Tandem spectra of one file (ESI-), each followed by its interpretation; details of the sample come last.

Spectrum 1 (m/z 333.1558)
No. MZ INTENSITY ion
1 333.1555 0.25 C15H25O8- precursor
2 187.0975 0.65 C9H15O4-
3 163.0610 0.12 C6H11O5-
4 125.0971 1.00 C8H13O-
5 101.0242 0.04 C4H5O3-
6 97.0656 0.04 C6H9O-
Assignment: Ion formula C15H25O8-; adduct and structure open.

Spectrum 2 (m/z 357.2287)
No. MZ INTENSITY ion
1 329.2337 1.00 C18H33O5- (loss of CO)
2 311.2232 0.23 C18H31O4- (loss of CH2O2)
3 229.1447 0.15 C12H21O4-
4 211.1345 0.26 C12H19O3-
5 171.1029 0.31 C9H15O3-
6 139.1126 0.21 C9H15O-
7 99.0810 0.05 C6H11O-
Assignment: Ion formula C19H33O6-; adduct and structure open. Class: Fatty Acyls.

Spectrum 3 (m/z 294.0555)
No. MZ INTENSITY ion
1 294.0554 0.14 C12H12N3O4S- precursor
2 198.0228 1.00 C8H8NO3S- from *S(=O)(=O)c1ccc(NC(C)=O)cc1
3 134.0610 0.56 C8H8NO- from *c1ccc(NC(C)=O)cc1
Assignment: Acetyl-sulfamethoxazole, CC(=O)Nc1ccc(S(=O)(=O)Nc2cc(C)on2)cc1; C12H13N3O4S, [M-H]-. No standard was run. Class: Benzene and substituted derivatives.
Candidates for C12H13N3O4S [M-H]-, with the chance of each: Acetyl-sulfamethoxazole, CC(=O)Nc1ccc(S(=O)(=O)Nc2cc(C)on2)cc1: 0.92; not listed: 0.08

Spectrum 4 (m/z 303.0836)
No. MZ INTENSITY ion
1 285.0736 0.80
2 226.0348 0.10 C9H8NO6- (loss of C2H7NO2)
3 182.0454 0.27 C8H8NO4-
4 146.0452 0.11 C5H8NO4-
5 128.0352 1.00 C5H6NO3-
6 96.0085 0.16 C4H2NO2-
7 70.8795 0.05
Assignment: Likely formula C11H16N2O8 ([M-H]-, ion C11H15N2O8-).
Candidates for C11H16N2O8 [M-H]-, with the chance of each: spaglumic acid, CC(=O)NC(CC(=O)O)C(=O)NC(CCC(=O)O)C(=O)O: 0.26; not listed: 0.74

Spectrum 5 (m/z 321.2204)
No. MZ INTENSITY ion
1 321.2206 0.44 C16H34O4P- precursor
2 153.0325 0.13 C4H10O4P-
3 78.9589 1.00 O3P-
Assignment: Likely formula C16H35O4P ([M-H]-, ion C16H34O4P-). Class: Organic phosphoric acids and derivatives.
Candidates for C16H35O4P [M-H]-, with the chance of each: butyl dodecyl hydrogen phosphate, CCCCCCCCCCCCOP(=O)(O)OCCCC: 0.35; not listed: 0.65

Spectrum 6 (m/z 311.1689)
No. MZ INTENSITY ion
1 311.1693 1.00 C17H27O3S- precursor
2 293.2125 0.03
3 223.2064 0.01 C15H27O- (loss of C2O2S)
4 211.1334 0.02 C12H19O3-
5 197.0281 0.03 C9H9O3S-
6 184.0190 0.03 C8H8O3S-•
7 183.0120 0.23 C8H7O3S-
8 171.1024 0.04 C9H15O3-
9 139.1126 0.01 C9H15O-
10 79.9572 0.01
Assignment: Likely formula C17H28O3S ([M-H]-, ion C17H27O3S-). Class: Benzene and substituted derivatives.
Candidates for C17H28O3S [M-H]-, with the chance of each: 4-undecan-3-ylbenzenesulfonic acid, CCCCCCCCC(CC)c1ccc(S(=O)(=O)O)cc1: 0.13; 4-undecan-6-ylbenzenesulfonic acid, CCCCCC(CCCCC)c1ccc(S(=O)(=O)O)cc1: 0.11; C11-LAS, CCCCCCC(CCCC)c1ccc(S(=O)(=O)O)cc1: 0.07; 4-undecan-2-ylbenzenesulfonic acid, CCCCCCCCCC(C)c1ccc(S(=O)(=O)O)cc1: 0.07; not listed: 0.62

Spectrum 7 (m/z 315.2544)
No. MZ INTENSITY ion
1 315.2546 1.00 C18H35O4- precursor
2 313.2397 0.05
3 297.2440 0.10 C18H33O3- (loss of H2O)
4 279.2333 0.01 C18H31O2- (loss of 2 H2O)
5 201.1123 0.01 C10H17O4-
6 171.1390 0.01 C10H19O2-
7 171.1026 0.02 C9H15O3-
8 155.1078 0.02 C9H15O2-
9 143.1075 0.01
10 141.1286 0.04 C9H17O-
11 127.1128 0.03 C8H15O-
12 99.0085 0.01
13 69.9847 0.02
14 58.0057 0.01
Assignment: Putatively 9,10-Dihydroxystearic acid (C18H36O4, [M-H]-): CCCCCCCCC(O)C(O)CCCCCCCC(=O)O The spectrum does not place double bonds or branches. (Lipids and lipid-like molecules / Fatty Acyls).

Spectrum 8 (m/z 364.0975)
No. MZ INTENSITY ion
1 286.1198 1.00 C15H16N3O3- (loss of CH2O2S)
2 249.0336 0.16 C11H9N2O3S-
3 243.1138 0.22 C14H15N2O2-
4 231.0650 0.04
5 216.0538 0.06
6 205.0615 0.05 C10H9N2O3-
7 200.0593 0.08
8 192.0778 0.29 C9H10N3O2-
9 180.0782 0.07 C8H10N3O2-
10 152.0829 0.09 C7H10N3O-
11 149.0230 0.19
12 148.0403 0.05 C8H6NO2-
13 133.0295 0.38 C8H5O2-
14 132.0217 0.16
15 123.0451 0.13 C7H7O2-
16 120.0454 0.07 C7H6NO-
17 114.0383 0.15 C5H8NS-
18 93.0342 0.47 C6H5O-
Assignment: Likely formula C16H19N3O5S ([M-H]-, ion C16H18N3O5S-).
Candidates for C16H19N3O5S [M-H]-, with the chance of each: Amoxicillin, CC1(C)SC2C(NC(=O)C(N)c3ccc(O)cc3)C(=O)N2C1C(=O)O: 0.29; amoxicillin diketopiperazine, CC1(C)SC(C2NC(=O)C(c3ccc(O)cc3)NC2=O)NC1C(=O)O: 0.20; not listed: 0.51

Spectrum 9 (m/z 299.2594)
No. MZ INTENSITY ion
1 299.2597 0.43 C18H35O3- precursor
2 187.9418 0.05
3 59.0134 1.00 C2H3O2-
Assignment: Ion formula C18H35O3-; adduct and structure open.

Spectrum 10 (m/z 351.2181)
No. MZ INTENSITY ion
1 351.2184 0.05 C20H31O5- precursor
2 315.1973 0.15 C20H27O3- (loss of 2 H2O)
3 271.2069 1.00 C19H27O- (loss of CH4O4)
4 217.1595 0.29 C15H21O-
5 160.0892 0.05
6 115.0400 0.52 C5H7O3-
7 106.0424 0.50 C7H6O-•
8 69.9777 0.06
9 61.9877 0.05
10 59.0134 0.20 C2H3O2-
Assignment: Likely formula C20H32O5 ([M-H]-, ion C20H31O5-). Class: Fatty Acyls.
Candidates for C20H32O5 [M-H]-, with the chance of each: CCCCCC=CCC1C(=O)CC(O)C1C=CC(O)CCCC(=O)O: 0.12; CCCCCC(O)C=CC1C(O)CC(=O)C1C=CCCCCC(=O)O: 0.07; CCCCCCC(O)C=CC1C(=O)CC(O)C1C=CCCCC(=O)O: 0.03; not listed: 0.78

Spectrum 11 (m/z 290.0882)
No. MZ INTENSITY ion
1 200.0565 0.28 C8H10NO5- (loss of C3H6O3)
2 170.0458 0.05 C7H8NO4-
3 128.0353 1.00 C5H6NO3-
Assignment: Likely formula C11H17NO8 ([M-H]-, ion C11H16NO8-). Class: Carboxylic acids and derivatives.
Candidates for C11H17NO8 [M-H]-, with the chance of each: N-Fructosyl pyroglutamate, O=C(O)C1CCC(=O)N1CC1(O)OC(CO)C(O)C1O: 0.30; O=C(O)C1CCC(=O)N1CC1(O)OCC(O)C(O)C1O: 0.17; O=C(CN1C(=O)CCC1C(=O)O)C(O)C(O)C(O)CO: 0.05; not listed: 0.48

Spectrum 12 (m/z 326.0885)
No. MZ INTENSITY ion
1 326.0889 0.10 C14H16NO8- precursor
2 175.0247 0.25 C6H7O6-
3 164.0716 0.10
4 150.0561 0.37 C8H8NO2-
5 113.0243 1.00 C5H5O3-
6 99.0085 0.18 C4H3O3-
7 95.0135 0.14 C5H3O2-
8 85.0293 0.25 C4H5O2-
9 75.0085 0.07 C2H3O3-
10 59.0132 0.16 C2H3O2-
Assignment: [M-H]- of Acetaminophen glucuronide (C14H17NO8); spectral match. CC(=O)Nc1ccc(OC2OC(C(=O)O)C(O)C(O)C2O)cc1 Stereochemistry is not determined. Compound class: Organic oxygen compounds > Organooxygen compounds.

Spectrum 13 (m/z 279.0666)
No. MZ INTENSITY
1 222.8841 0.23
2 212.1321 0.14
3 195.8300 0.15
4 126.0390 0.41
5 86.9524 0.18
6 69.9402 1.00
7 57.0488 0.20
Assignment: No annotation.

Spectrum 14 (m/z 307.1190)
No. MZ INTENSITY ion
1 159.1025 1.00 C8H15O3-
2 121.0291 0.11 C7H5O2-
3 113.0972 0.17 C7H13O-
Assignment: Likely formula C16H20O6 ([M-H]-, ion C16H19O6-). Class: Benzene and substituted derivatives.
Candidates for C16H20O6 [M-H]-, with the chance of each: Mono-(2-ethyl-5-carboxypentyl) phthalate, CCC(CCCC(=O)O)COC(=O)c1ccccc1C(=O)O: 0.13; mono[2-(carboxymethyl)hexyl] phthalate, CCCCC(COC(=O)c1ccccc1C(=O)O)CC(=O)O: 0.04; not listed: 0.83

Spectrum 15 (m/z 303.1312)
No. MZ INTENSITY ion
1 303.1312 0.09 C11H19N4O6- precursor
2 285.1209 0.06 C11H17N4O5- (loss of H2O)
3 242.1146 0.21 C10H16N3O4- (loss of CH3NO2)
4 224.1044 0.06 C10H14N3O3- (loss of CH5NO3)
5 198.1245 0.10 C9H16N3O2-
6 174.0882 0.29 C6H12N3O3-
7 131.0826 1.00 C5H11N2O2-
8 128.0353 0.95 C5H6NO3-
Assignment: Ion formula C11H19N4O6-; adduct and structure open. Class: Carboxylic acids and derivatives.

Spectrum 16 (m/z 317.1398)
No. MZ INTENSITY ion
1 317.1404 0.04 C18H21O5- precursor
2 273.1500 0.19 C17H21O3- (loss of CO2)
3 237.1321 0.24
4 229.1599 1.00 C16H21O- (loss of C2O4)
Assignment: Likely formula C18H22O5 ([M-H]-, ion C18H21O5-).

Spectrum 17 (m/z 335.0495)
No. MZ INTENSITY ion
1 167.0211 1.00 C5H3N4O3-
2 124.0152 0.11 C4H2N3O2-
Assignment: Ion formula C10H7N8O6-; adduct and structure open.

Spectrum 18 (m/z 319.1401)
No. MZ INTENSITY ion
1 319.1398 0.42 C14H23O8- precursor
2 173.0816 0.60 C8H13O4-
3 163.0612 0.10 C6H11O5-
4 111.0814 1.00 C7H11O-
5 83.0501 0.05 C5H7O-
Assignment: Ion formula C14H23O8-; adduct and structure open.

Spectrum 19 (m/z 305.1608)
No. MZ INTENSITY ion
1 305.1599 0.94 C14H25O7- precursor
2 113.0242 0.30 C5H5O3-
3 95.0140 0.08 C5H3O2-
4 85.0294 0.81 C4H5O2-
5 75.0084 1.00 C2H3O3-
6 72.9929 0.08 C2HO3-
7 71.0135 0.09 C3H3O2-
8 55.0613 0.07
Assignment: Ion formula probably C14H25O7-.

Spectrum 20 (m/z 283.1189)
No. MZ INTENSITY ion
1 283.1188 0.12 C14H19O6- precursor
2 219.8462 0.06
3 163.0611 0.88 C6H11O5-
4 127.0404 0.07 C6H7O3-
5 113.0242 0.10 C5H5O3-
6 103.0399 0.06 C4H7O3-
7 101.0243 1.00 C4H5O3-
8 99.0551 0.05
9 97.8757 0.05
10 97.0293 0.10 C5H5O2-
11 89.0241 0.07 C3H5O3-
12 85.0294 0.47 C4H5O2-
13 73.0292 0.70 C3H5O2-
14 71.0135 0.53 C3H3O2-
15 69.9694 0.36
16 59.0134 0.49 C2H3O2-
17 57.0339 0.08 C3H5O-
18 50.0229 0.06
Assignment: Ion formula C14H19O6-; adduct and structure open.

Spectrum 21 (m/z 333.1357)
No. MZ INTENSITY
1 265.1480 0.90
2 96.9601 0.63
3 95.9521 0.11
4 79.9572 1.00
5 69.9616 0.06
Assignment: Unassigned.

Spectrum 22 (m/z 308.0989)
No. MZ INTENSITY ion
1 170.0460 0.12 C7H8NO4-
2 146.0458 0.20
3 128.0352 0.08
4 102.0562 0.05
5 98.0611 0.14 C5H8NO-
6 87.0087 1.00 C3H3O3-
Assignment: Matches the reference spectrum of N-acetylneuraminate. Formula C11H19NO9, ion [M-H]-, structure CC(=O)NC1C(O)CC(O)(C(=O)O)OC1C(O)C(O)CO. The spectrum does not separate it from Aceneuramic acid (CC(=O)NC(C(O)CC(=O)C(=O)O)C(O)C(O)C(O)CO). Class: Organooxygen compounds.

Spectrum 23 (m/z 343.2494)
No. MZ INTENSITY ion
1 343.2488 1.00 C19H35O5- precursor
2 243.1597 0.13 C13H23O4-
3 225.1497 0.36 C13H21O3-
4 211.1340 0.03 C12H19O3-
5 193.1232 0.22
6 171.1026 0.36 C9H15O3-
7 138.9711 0.02
8 128.1592 0.02
9 121.1021 0.03 C9H13-
10 99.0813 0.08 C6H11O-
11 92.0982 0.02
12 61.9877 0.02
13 57.9939 0.02
14 56.0592 0.02
Assignment: Likely formula C19H36O5 ([M-H]-, ion C19H35O5-). Class: Fatty Acyls.
Candidates for C19H36O5 [M-H]-, with the chance of each: 9,13-dihydroxy-12-methoxyoctadec-10-enoic acid, CCCCCC(O)C(C=CC(O)CCCCCCCC(=O)O)OC: 0.30; 9,13-dihydroxy-10-methoxyoctadec-11-enoic acid, CCCCCC(O)C=CC(OC)C(O)CCCCCCCC(=O)O: 0.05; 12,13-dihydroxy-11-methoxy-9-octadecenoic acid, CCCCCC(O)C(O)C(C=CCCCCCCCC(=O)O)OC: 0.04; not listed: 0.61

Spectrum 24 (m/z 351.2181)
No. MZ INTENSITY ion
1 351.2179 0.20 C20H31O5- precursor
2 315.1961 0.18 C20H27O3- (loss of 2 H2O)
3 271.2067 1.00 C19H27O- (loss of CH4O4)
4 217.1596 0.22 C15H21O-
5 149.0959 0.05
6 129.0553 0.05 C6H9O3-
7 124.0527 0.04
8 123.0445 0.06 C7H7O2-
9 115.0400 0.57 C5H7O3-
10 106.0423 0.40 C7H6O-•
11 69.0342 0.15 C4H5O-
12 59.0133 0.20 C2H3O2-
Assignment: Likely formula C20H32O5 ([M-H]-, ion C20H31O5-). Class: Fatty Acyls.
Candidates for C20H32O5 [M-H]-, with the chance of each: CCCCCC=CCC1C(=O)CC(O)C1C=CC(O)CCCC(=O)O: 0.11; CCCCCC(O)C=CC1C(O)CC(=O)C1C=CCCCCC(=O)O: 0.07; CCCCCCC(O)C=CC1C(=O)CC(O)C1C=CCCCC(=O)O: 0.03; not listed: 0.79

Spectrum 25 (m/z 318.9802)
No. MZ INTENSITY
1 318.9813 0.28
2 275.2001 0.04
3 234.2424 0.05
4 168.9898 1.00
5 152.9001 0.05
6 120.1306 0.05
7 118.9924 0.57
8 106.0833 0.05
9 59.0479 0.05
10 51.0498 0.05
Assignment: Unassigned.
